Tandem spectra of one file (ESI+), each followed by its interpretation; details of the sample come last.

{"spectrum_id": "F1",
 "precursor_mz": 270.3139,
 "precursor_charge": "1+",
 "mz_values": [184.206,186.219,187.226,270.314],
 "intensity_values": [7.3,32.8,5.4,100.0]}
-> Ion formula C18H40N+; adduct and structure open. Likely class: Organonitrogen compounds. Estimated probability 0.99. Retention 679 s.

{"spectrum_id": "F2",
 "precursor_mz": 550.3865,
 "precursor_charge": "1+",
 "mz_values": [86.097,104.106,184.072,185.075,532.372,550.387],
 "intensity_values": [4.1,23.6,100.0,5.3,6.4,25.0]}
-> Level 3: LPC 20:1 | C28H56NO7P | [M+H]+. Retention 431 s.

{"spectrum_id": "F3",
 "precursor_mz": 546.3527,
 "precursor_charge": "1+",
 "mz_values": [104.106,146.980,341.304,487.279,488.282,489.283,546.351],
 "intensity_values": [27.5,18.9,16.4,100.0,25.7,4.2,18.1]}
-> Characteristic ions: 104.106 choline. LPC 18:0, C26H54NO7P, [M+Na]+ (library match). (lysophosphatidylcholine). Retention 423 s.

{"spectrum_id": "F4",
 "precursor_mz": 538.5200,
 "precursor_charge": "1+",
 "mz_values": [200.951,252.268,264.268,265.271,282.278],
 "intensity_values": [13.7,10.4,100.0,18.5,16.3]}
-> Cer 18:1;O2/16:0, C34H67NO3, [M+H]+; ceramide by its class-specific fragments. Retention 648 s.

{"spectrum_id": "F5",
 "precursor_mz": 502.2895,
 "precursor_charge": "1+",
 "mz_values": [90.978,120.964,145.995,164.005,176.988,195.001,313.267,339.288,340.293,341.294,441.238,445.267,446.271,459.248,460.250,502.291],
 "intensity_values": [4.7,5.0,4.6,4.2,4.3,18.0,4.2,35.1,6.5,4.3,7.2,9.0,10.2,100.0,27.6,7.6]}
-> Fragments: 339.288 C21H39O3+, 195.001 C3H9NaO6P+. Tentative: LPE 18:1 (C23H46NO7P, [M+Na]+). The chain is known only by its carbons and double bonds. Compound class: lysophosphatidylethanolamine. Retention 395 s.

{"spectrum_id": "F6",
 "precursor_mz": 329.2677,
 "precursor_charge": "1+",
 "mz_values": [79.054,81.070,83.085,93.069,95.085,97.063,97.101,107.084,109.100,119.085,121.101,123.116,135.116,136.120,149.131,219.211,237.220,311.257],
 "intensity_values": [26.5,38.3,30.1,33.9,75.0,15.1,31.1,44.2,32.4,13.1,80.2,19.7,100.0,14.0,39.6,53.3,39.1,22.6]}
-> Assigned ions: 237.220 C16H29O+, 149.131 C11H17+, 135.116 C10H15+, 121.101 C9H13+, 107.084 C8H11+, 95.085 C7H11+. Likely formula C19H36O4 ([M+H]+, ion C19H37O4+). Likely class: Glycerolipids. Estimated probability 0.98. Retention 444 s.

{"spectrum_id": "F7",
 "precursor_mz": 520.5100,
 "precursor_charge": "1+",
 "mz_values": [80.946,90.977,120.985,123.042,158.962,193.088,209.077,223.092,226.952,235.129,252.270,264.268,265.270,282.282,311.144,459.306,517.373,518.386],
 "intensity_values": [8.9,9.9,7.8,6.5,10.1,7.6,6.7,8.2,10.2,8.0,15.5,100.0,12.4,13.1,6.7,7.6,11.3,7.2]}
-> Level 3: Cer 18:1;O2/16:0 | C34H67NO3 | [M+H-H2O]+. Retention 649 s.

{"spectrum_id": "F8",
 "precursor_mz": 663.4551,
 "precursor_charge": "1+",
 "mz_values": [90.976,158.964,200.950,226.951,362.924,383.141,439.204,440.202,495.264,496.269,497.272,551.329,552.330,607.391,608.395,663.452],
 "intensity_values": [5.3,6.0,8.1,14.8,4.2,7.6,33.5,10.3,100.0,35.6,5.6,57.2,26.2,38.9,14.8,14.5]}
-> Neutral formula C42H63O4P ([M+H]+); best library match Tris(2,4-di-tert-butylphenyl)phosphate, SMILES CC(C)(C)c1cc(C(C)(C)C)ccc1OP(=O)(Oc1ccc(C(C)(C)C)cc1C(C)(C)C)Oc1ccc(C(C)(C)C)cc1C(C)(C)C. (Organic acids and derivatives > Organic phosphoric acids and derivatives). Retention 676 s.

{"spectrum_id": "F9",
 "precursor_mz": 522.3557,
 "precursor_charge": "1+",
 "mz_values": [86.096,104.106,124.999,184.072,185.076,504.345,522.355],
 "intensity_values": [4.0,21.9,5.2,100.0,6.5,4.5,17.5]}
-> Fragments are those of a lysophosphatidylcholine. Mass fits LPC 18:1, C26H52NO7P, as [M+H]+. Retention 396 s.

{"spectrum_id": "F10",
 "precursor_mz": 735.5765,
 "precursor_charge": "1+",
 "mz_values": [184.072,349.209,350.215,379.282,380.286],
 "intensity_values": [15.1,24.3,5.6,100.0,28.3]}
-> Ion formula C42H80NaO8+; adduct and structure open. Likely class: Glycerolipids. Estimated probability 0.95. Retention 480 s.

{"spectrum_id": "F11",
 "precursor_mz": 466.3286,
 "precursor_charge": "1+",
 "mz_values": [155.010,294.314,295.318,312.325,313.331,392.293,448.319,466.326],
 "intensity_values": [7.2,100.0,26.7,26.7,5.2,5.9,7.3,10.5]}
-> Assigned ions: 312.325 C20H42NO+, 294.314 C20H40N+, 155.010 C3H8O5P+. Likely formula C23H48NO6P ([M+H]+, ion C23H49NO6P+). Likely class: Glycerophospholipids. Estimated probability 0.98. Retention 431 s.
Candidates for C23H48NO6P [M+H]+, with the chance of each: CCCCCCCCC=CCCCCCCCCNCCOP(=O)(O)OCC(O)CO (in silico): 0.09; other: 0.91

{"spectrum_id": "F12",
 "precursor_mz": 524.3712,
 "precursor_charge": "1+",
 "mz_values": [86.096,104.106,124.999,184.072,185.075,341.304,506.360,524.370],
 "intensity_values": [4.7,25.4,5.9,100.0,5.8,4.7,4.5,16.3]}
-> LPC 18:0, C26H54NO7P, [M+H]+; lysophosphatidylcholine by its class-specific fragments. Retention 424 s.

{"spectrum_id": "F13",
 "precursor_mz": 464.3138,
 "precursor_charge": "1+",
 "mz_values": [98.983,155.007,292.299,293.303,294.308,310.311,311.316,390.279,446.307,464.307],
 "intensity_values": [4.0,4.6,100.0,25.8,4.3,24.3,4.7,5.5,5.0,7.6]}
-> Likely formula C23H46NO6P ([M+H]+, ion C23H47NO6P+). Likely class: Glycerophospholipids. Estimated probability 0.99. Retention 404 s.
Candidates for C23H46NO6P [M+H]+, with the chance of each: CCCCCC=CCC=CCCCCCCCCNCCOP(=O)(O)OCC(O)CO (in silico): 0.14; other: 0.86

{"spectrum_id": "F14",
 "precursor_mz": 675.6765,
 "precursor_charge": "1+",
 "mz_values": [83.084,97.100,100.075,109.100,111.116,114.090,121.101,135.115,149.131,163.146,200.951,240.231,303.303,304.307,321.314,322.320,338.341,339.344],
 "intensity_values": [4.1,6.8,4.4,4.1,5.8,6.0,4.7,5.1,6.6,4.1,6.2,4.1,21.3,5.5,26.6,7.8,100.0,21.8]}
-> Ion formula C44H87N2O2+; adduct and structure open. Likely class: Fatty Acyls. Estimated probability 0.99. Retention 554 s.

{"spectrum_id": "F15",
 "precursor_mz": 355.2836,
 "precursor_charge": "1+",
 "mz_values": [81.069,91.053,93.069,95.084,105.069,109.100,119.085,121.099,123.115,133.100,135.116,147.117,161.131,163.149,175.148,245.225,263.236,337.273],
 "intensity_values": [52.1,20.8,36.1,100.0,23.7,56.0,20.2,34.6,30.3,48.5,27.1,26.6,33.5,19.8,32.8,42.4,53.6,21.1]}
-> Lipid MG 18:2 (C21H38O4, [M+H]+), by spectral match. Belongs to monoacylglycerol. Retention 457 s.

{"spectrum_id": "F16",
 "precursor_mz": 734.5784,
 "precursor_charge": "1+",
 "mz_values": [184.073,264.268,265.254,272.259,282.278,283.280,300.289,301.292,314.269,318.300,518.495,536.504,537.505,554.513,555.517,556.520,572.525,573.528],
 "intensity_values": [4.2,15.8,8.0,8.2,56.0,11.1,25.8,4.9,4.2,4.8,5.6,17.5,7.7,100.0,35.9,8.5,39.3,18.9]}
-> Main product ions: 554.513 C34H68NO4+, 300.289 C18H38NO2+, 282.278 C18H36NO+. Likely formula C40H79NO10 ([M+H]+, ion C40H80NO10+). Likely class: Sphingolipids. Estimated probability 0.98. Retention 559 s.

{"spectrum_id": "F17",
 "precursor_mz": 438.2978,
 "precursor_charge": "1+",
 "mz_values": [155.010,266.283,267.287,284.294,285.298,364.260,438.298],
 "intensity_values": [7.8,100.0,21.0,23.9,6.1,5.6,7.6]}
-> Main product ions: 364.260 C18H39NO4P+, 284.294 C18H38NO+, 266.283 C18H36N+, 155.010 C3H8O5P+. [M+H]+ of LPE O-16:1, C21H44NO6P; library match, given at the level the spectrum supports. Compound class: ether lysophosphatidylethanolamine. Retention 395 s.

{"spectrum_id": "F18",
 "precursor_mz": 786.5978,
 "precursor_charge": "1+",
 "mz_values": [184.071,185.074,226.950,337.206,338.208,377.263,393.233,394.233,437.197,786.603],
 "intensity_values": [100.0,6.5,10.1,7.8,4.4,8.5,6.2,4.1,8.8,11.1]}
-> Peaks explained: 377.263 C23H37O4+, 184.071 C5H15NO4P+. phosphatidylcholine; PC 36:2; C44H84NO8P; [M+H]+. Sum composition; the individual chains are not resolved. Retention 455 s.

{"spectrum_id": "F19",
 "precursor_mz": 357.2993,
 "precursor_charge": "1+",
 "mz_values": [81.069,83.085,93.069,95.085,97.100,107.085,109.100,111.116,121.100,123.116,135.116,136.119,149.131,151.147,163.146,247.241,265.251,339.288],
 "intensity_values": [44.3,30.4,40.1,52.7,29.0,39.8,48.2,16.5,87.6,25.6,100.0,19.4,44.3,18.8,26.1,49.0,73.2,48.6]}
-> MG 18:1, C21H40O4, [M+H]+ (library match). Compound class: monoacylglycerol. Retention 478 s.

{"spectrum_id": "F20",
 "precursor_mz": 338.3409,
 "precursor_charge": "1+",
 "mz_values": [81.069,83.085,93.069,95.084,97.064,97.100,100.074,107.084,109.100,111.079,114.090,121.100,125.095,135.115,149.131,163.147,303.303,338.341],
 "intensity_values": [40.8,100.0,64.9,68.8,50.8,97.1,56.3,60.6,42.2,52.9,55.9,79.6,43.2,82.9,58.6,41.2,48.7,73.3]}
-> Ion formula C22H44NO+; adduct and structure open. Likely class: Fatty Acyls. Estimated probability 1.00. Retention 555 s.

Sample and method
Organism: Mus musculus
Instrument: maXis
Preparation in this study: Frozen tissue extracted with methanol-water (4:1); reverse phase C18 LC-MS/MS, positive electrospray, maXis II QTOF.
Study design: Mice on normal chow or a protein restricted diet were gavaged with one of three isotopically labeled conjugated bile acids (Leu-CA, Phe-CA, Tyr-CA). Liver, small intestine and colon were extracted and analysed by LC-MS/MS to follow bile acid metabolism across tissues and diets.
Treatment: gavage of labeled Leu-CA
Material: small intestine
Latitude and longitude as deposited: 32.88 N, 117.23 W
Extract: methanol-water (4:1)
Medium: normal chow
Method: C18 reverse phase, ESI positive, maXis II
Sex: female
Title: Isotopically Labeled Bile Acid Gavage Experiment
